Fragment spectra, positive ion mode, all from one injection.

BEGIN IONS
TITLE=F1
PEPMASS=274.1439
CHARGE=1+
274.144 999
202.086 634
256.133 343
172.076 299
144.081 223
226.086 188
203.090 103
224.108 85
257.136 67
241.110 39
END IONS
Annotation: Level 3: related to the [M+H]+ ion of Ribalinine, Cn1c2c(c(=O)c3ccccc31)CC(O)C(C)(C)O2, with +CH2 (+14.0157 Da). Formula C16H19NO3, [M+H]+. The formula is firmer than the structure. Elutes at 19 s.
Annotated peaks: 144.081 C10H10N+; 172.076 C11H10NO+; 202.086 C12H12NO2+ (loss of C4H8O); 226.086 C14H12NO2+ (loss of C2H8O); 256.133 C16H18NO2+ (loss of H2O); 274.144 C16H20NO3+ precursor

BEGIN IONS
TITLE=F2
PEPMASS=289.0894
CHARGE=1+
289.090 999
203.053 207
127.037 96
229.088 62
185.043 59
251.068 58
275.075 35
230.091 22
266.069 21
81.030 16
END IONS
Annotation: C10H18NaO8+; most likely C10H18O8 as [M+Na]+. No structure assigned. Estimated probability 0.99. Elutes at 37 s.
Candidates for C10H18O8 [M+Na]+, with the chance of each: CC(C)(OC1OC(CO)C(O)C(O)C1O)C(=O)O (50%); none of these (50%)
Annotated peaks: 81.030 C3H6NaO+; 127.037 C4H8NaO3+; 185.043 C6H10NaO5+; 203.053 C6H12NaO6+ (loss of C4H6O2); 289.090 C10H18NaO8+ precursor

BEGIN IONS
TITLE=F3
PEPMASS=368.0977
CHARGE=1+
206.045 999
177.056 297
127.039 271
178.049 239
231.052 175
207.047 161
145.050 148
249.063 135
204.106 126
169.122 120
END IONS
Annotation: C16H18NO9+; most likely C16H17NO9 as [M+H]+. No structure assigned. Estimated probability 0.91. Elutes at 74 s.
Annotated peaks: 127.039 C6H7O3+; 145.050 C6H9O4+; 206.045 C10H8NO4+; 231.052 C12H9NO4+•; 249.063 C12H11NO5+•

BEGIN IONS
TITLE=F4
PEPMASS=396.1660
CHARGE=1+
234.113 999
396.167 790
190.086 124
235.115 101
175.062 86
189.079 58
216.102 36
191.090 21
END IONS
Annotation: C19H26NO8+; most likely C19H25NO8 as [M+H]+. No structure assigned. Estimated probability 0.90. Elutes at 78 s.
Candidates for C19H25NO8 [M+H]+, with the chance of each: CC(O)Cc1cc(=O)c2cc(OC3OC(CO)C(O)C(O)C3O)ccc2n1C (in silico) (12%); none of these (88%)
Annotated peaks: 190.086 C11H12NO2+; 234.113 C13H16NO3+; 396.167 C19H26NO8+ precursor

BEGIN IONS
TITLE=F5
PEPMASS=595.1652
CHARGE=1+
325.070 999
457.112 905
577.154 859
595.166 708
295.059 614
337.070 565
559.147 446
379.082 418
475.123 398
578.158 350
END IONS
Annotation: C27H30O15, seen as [M+H]+. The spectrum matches Vicenin 2, O=c1cc(-c2ccc(O)cc2)oc2c(C3OC(CO)C(O)C(O)C3O)c(O)c(C3OC(CO)C(O)C(O)C3O)c(O)c12 (MSI level 2). Compound class: Flavonoids. Elutes at 93 s.
Annotated peaks: 295.059 C17H11O5+; 325.070 C18H13O6+; 337.070 C19H13O6+; 457.112 C23H21O10+; 475.123 C23H23O11+; 577.154 C27H29O14+ (loss of H2O); 595.166 C27H31O15+ precursor

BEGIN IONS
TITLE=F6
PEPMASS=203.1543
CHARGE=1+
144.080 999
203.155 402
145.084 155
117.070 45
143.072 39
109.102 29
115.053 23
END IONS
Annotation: Composition C13H19N2+; not identified further. Estimated probability 1.00. Elutes at 93 s.
Candidates for C13H19N2 [M]+, with the chance of each: N,N,N-trimethyltryptamine, C[N+](C)(C)CCc1c[nH]c2ccccc12 (30%); none of these (70%)
Annotated peaks: 117.070 C9H9+ (loss of C4H10N2); 144.080 C10H10N+ (loss of C3H9N); 203.155 C13H19N2+ precursor

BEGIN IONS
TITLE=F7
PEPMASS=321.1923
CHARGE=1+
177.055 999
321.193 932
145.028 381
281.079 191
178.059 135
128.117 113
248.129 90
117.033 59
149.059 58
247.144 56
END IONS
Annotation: C16H25N4O3+; most likely C16H24N4O3 as [M+H]+. No structure assigned. Likely class: Cinnamic acids and derivatives. Estimated probability 0.96. Elutes at 96 s.
Candidates for C16H24N4O3 [M+H]+, with the chance of each: CN=C(N)NCCCCNC(=O)C=Cc1ccc(O)c(OC)c1 (in silico) (20%); none of these (80%)
Annotated peaks: 117.033 C8H5O+; 128.117 C6H14N3+; 145.028 C9H5O2+; 149.059 C9H9O2+; 177.055 C10H9O3+; 247.144 C14H19N2O2+ (loss of C2H6N2O); 321.193 C16H25N4O3+ precursor

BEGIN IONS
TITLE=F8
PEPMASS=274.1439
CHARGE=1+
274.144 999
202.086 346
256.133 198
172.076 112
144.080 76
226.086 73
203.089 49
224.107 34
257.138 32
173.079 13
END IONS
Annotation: C16H20NO3+; most likely C16H19NO3 as [M+H]+. No structure assigned. Likely class: Quinolines and derivatives. Estimated probability 0.93. Elutes at 96 s.
Candidates, with the chance of each: COc1c(CC2OC2(C)C)c(=O)n(C)c2ccccc12 as [M+H]+ (14%); Edulinine, COc1c(CC(O)C(C)(C)O)c(=O)n(C)c2ccccc12 as [M+H-H2O]+ (11%); Orijanone, COc1c(CC(=O)C(C)C)c(=O)n(C)c2ccccc12 as [M+H]+ (11%); COc1c2c(nc3c(C)cccc13)OC(C(C)(C)O)C2 as [M+H]+ (in silico) (6%); none of these (58%)
Annotated peaks: 144.080 C10H10N+; 172.076 C11H10NO+; 202.086 C12H12NO2+ (loss of C4H8O); 224.107 C15H14NO+ (loss of CH6O2); 226.086 C14H12NO2+ (loss of C2H8O); 256.133 C16H18NO2+ (loss of H2O); 274.144 C16H20NO3+ precursor

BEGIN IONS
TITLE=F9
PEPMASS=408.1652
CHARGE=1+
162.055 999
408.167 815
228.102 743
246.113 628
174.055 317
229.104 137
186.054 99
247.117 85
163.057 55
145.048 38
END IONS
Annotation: C20H26NO8+; most likely C20H25NO8 as [M+H]+. No structure assigned. Estimated probability 0.96. Elutes at 104 s.
Annotated peaks: 162.055 C9H8NO2+; 174.055 C10H8NO2+; 186.054 C11H8NO2+; 228.102 C14H14NO2+; 408.167 C20H26NO8+ precursor

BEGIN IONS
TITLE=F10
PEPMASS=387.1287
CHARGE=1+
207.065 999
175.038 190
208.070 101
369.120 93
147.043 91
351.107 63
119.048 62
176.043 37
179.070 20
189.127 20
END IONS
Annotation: Composition C17H23O10+; not identified further. Another ion of the same compound would help confirm this. Estimated probability 0.96. Elutes at 113 s.
Annotated peaks: 147.043 C9H7O2+; 175.038 C10H7O3+; 207.065 C11H11O4+; 351.107 C17H19O8+ (loss of 2 H2O)

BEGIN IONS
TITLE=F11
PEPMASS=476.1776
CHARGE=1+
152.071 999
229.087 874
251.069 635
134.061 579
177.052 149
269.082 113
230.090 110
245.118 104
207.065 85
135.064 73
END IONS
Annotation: C20H30NO12+; most likely C20H29NO12 as [M+H]+. No structure assigned. Estimated probability 0.93. Elutes at 115 s.
Candidates for C20H29NO12 [M+H]+, with the chance of each: NC(=O)C(OC1OC(COC2OC(CO)C(O)C(O)C2O)C(O)C(O)C1O)c1ccccc1 (13%); CNc1ccccc1C(=O)OC1OC(COC2OC(CO)C(O)C(O)C2O)C(O)C(O)C1O (in silico) (6%); none of these (81%)
Annotated peaks: 134.061 C8H8NO+; 152.071 C8H10NO2+; 207.065 C11H11O4+; 229.087 C14H13O3+

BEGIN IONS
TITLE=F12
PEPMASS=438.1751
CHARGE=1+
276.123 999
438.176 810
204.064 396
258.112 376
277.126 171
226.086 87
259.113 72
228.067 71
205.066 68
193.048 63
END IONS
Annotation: C21H28NO9+; most likely C21H27NO9 as [M+H]+. No structure assigned. Estimated probability 0.95. Elutes at 117 s.
Annotated peaks: 193.048 C10H9O4+; 226.086 C14H12NO2+; 258.112 C15H16NO3+; 276.123 C15H18NO4+; 438.176 C21H28NO9+ precursor

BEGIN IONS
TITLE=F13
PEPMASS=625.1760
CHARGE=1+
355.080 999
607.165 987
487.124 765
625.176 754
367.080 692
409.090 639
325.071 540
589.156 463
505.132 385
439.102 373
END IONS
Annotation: Composition C28H33O16+; not identified further. Estimated probability 1.00. Elutes at 119 s.
Annotated peaks: 325.071 C18H13O6+; 355.080 C19H15O7+; 367.080 C20H15O7+; 487.124 C24H23O11+; 589.156 C28H29O14+ (loss of 2 H2O); 607.165 C28H31O15+ (loss of H2O); 625.176 C28H33O16+ precursor

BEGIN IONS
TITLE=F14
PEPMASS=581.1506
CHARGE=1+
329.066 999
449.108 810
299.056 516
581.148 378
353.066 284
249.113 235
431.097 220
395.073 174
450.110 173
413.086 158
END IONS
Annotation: Composition C26H29O15+; not identified further. Likely class: Flavonoids. Estimated probability 1.00. Elutes at 121 s.
Annotated peaks: 329.066 C17H13O7+; 353.066 C19H13O7+; 413.086 C21H17O9+; 431.097 C21H19O10+; 449.108 C21H21O11+; 581.148 C26H29O15+ precursor

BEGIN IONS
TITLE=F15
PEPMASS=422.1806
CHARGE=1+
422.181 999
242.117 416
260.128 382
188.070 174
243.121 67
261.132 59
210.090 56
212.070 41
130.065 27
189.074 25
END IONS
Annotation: C21H28NO8+; most likely C21H27NO8 as [M+H]+. No structure assigned. Likely class: Quinolines and derivatives. Estimated probability 0.92. Elutes at 130 s.
Annotated peaks: 130.065 C9H8N+; 188.070 C11H10NO2+; 210.090 C14H12NO+; 212.070 C13H10NO2+; 242.117 C15H16NO2+; 260.128 C15H18NO3+; 422.181 C21H28NO8+ precursor

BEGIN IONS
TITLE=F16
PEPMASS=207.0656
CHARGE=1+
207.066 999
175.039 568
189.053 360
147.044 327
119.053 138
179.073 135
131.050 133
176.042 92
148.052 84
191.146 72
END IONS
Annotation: Composition C11H11O4+; not identified further. Estimated probability 1.00. Elutes at 136 s.
Annotated peaks: 131.050 C9H7O+ (loss of C2H4O3); 147.044 C9H7O2+ (loss of C2H4O2); 148.052 C9H8O2+•; 175.039 C10H7O3+ (loss of CH4O); 207.066 C11H11O4+ precursor

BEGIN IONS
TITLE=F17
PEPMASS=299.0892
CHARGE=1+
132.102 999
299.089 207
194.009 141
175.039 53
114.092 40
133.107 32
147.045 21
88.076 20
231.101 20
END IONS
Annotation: C13H19N2O2S2+; most likely C13H18N2O2S2 as [M+H]+. No structure assigned. Estimated probability 0.99. Elutes at 138 s.
Candidates for C13H18N2O2S2 [M+H]+, with the chance of each: OCCN(CCO)CCSc1nc2ccccc2s1 (in silico) (21%); none of these (79%)
Annotated peaks: 114.092 C6H12NO+; 132.102 C6H14NO2+; 194.009 C9H8NS2+; 299.089 C13H19N2O2S2+ precursor

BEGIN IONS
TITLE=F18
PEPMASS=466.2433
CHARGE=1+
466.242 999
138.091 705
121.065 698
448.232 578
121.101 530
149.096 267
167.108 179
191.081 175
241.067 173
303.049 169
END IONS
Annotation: C24H36NO8+; most likely C24H35NO8 as [M+H]+. No structure assigned. Estimated probability 0.93. Elutes at 142 s.
Annotated peaks: 121.065 C8H9O+; 121.101 C9H13+; 138.091 C8H12NO+; 149.096 C10H13O+; 448.232 C24H34NO7+ (loss of H2O); 466.242 C24H36NO8+ precursor

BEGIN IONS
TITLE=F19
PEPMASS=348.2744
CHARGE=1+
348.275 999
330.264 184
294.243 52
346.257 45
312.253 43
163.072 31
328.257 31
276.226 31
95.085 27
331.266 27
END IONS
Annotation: Composition C18H38NO5+; not identified further. Estimated probability 0.97. Elutes at 151 s.
Annotated peaks: 95.085 C7H11+; 294.243 C18H32NO2+ (loss of 3 H2O); 312.253 C18H34NO3+ (loss of 2 H2O); 330.264 C18H36NO4+ (loss of H2O); 348.275 C18H38NO5+ precursor

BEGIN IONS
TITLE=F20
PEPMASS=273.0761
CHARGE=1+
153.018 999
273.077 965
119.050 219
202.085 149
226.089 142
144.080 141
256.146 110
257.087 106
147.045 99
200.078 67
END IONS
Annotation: Composition C15H13O5+; not identified further. Estimated probability 0.97. Elutes at 160 s.
Candidates for C15H12O5 [M+H]+, with the chance of each: naringenin, O=C1CC(c2ccc(O)cc2)Oc2cc(O)cc(O)c21 (10%); none of these (90%)
Annotated peaks: 153.018 C7H5O4+; 273.077 C15H13O5+ precursor

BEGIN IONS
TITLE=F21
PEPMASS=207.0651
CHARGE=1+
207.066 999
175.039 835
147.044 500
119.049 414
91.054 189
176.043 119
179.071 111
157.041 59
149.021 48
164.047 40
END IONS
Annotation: Composition C11H11O4+; not identified further. Likely class: Cinnamic acids and derivatives. Estimated probability 1.00. Elutes at 162 s.
Annotated peaks: 91.054 C7H7+; 119.049 C8H7O+ (loss of C3H4O3); 147.044 C9H7O2+ (loss of C2H4O2); 175.039 C10H7O3+ (loss of CH4O); 207.066 C11H11O4+ precursor

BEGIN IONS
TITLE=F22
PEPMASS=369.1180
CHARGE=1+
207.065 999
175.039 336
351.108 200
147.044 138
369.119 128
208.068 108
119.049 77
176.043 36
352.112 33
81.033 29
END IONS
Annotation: Composition C17H21O9+; not identified further. Estimated probability 1.00. Elutes at 166 s.
Annotated peaks: 119.049 C8H7O+; 147.044 C9H7O2+; 175.039 C10H7O3+; 207.065 C11H11O4+; 351.108 C17H19O8+ (loss of H2O); 369.119 C17H21O9+ precursor

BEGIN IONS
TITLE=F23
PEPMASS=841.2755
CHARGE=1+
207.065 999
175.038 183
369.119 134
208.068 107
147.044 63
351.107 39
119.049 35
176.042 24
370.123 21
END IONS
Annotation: Composition C38H49O21+; not identified further. Likely class: Cinnamic acids and derivatives. Estimated probability 0.95. Elutes at 167 s.
Annotated peaks: 147.044 C9H7O2+; 175.038 C10H7O3+; 207.065 C11H11O4+

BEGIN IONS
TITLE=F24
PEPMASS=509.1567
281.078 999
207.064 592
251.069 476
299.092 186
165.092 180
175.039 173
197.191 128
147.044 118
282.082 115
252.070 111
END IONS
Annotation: Not annotated. Elutes at 180 s.

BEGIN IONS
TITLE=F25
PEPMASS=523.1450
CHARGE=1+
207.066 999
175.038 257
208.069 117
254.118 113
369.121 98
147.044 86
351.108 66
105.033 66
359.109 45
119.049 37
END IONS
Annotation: C24H27O13+; most likely C24H26O13 as [M+H]+. No structure assigned. Likely class: Organooxygen compounds. Estimated probability 1.00. Elutes at 183 s.
Annotated peaks: 105.033 C7H5O+; 147.044 C9H7O2+; 175.038 C10H7O3+; 207.066 C11H11O4+; 351.108 C17H19O8+

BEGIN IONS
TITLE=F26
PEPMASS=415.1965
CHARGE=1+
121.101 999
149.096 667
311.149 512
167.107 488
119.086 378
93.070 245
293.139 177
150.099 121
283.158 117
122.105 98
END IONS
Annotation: Composition C20H31O9+; not identified further. Estimated probability 0.99. Elutes at 185 s.
Annotated peaks: 93.070 C7H9+; 119.086 C9H11+; 121.101 C9H13+; 149.096 C10H13O+; 167.107 C10H15O2+; 293.139 C16H21O5+; 311.149 C16H23O6+

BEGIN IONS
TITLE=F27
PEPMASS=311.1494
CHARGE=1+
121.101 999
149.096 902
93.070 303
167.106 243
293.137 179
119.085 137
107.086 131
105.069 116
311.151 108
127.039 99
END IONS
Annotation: Composition C16H23O6+; not identified further. Estimated probability 1.00. Elutes at 186 s.
Annotated peaks: 93.070 C7H9+; 105.069 C8H9+; 107.086 C8H11+; 119.085 C9H11+; 121.101 C9H13+; 127.039 C6H7O3+; 149.096 C10H13O+; 167.106 C10H15O2+; 311.151 C16H23O6+ precursor

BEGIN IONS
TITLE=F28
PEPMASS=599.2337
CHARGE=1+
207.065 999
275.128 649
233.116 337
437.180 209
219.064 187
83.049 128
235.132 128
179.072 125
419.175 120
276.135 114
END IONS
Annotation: Composition C28H39O14+; not identified further. Estimated probability 0.94. Elutes at 188 s.
Annotated peaks: 83.049 C5H7O+; 207.065 C11H11O4+; 219.064 C12H11O4+; 233.116 C14H17O3+; 235.132 C14H19O3+; 275.128 C16H19O4+; 276.135 C16H20O4+•; 419.175 C15H31O13+; 437.180 C22H29O9+

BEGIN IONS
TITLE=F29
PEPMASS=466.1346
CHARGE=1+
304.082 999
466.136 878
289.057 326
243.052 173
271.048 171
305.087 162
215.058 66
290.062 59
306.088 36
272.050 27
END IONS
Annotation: C21H24NO11+; most likely C21H23NO11 as [M+H]+. No structure assigned. Likely class: Quinolines and derivatives. Estimated probability 0.98. Elutes at 190 s.
Annotated peaks: 243.052 C13H9NO4+•; 289.057 C14H11NO6+•; 304.082 C15H14NO6+; 466.136 C21H24NO11+ precursor

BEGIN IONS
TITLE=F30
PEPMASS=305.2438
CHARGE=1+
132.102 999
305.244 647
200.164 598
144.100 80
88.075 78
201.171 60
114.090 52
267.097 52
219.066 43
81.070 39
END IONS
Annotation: C15H33N2O4+; most likely C15H32N2O4 as [M+H]+. No structure assigned. Likely class: Carboxylic acids and derivatives. Estimated probability 0.91. Elutes at 195 s.
Annotated peaks: 88.075 C4H10NO+; 114.090 C6H12NO+; 132.102 C6H14NO2+; 200.164 C11H22NO2+; 305.244 C15H33N2O4+ precursor

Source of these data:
Source: Citrus sinensis
Mass spectrometer: maXis 4G
Preparation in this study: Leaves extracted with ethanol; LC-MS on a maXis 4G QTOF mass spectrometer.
Run details: method: maXis 4G LC-MS; material: leaf; extract: ethanol
Study: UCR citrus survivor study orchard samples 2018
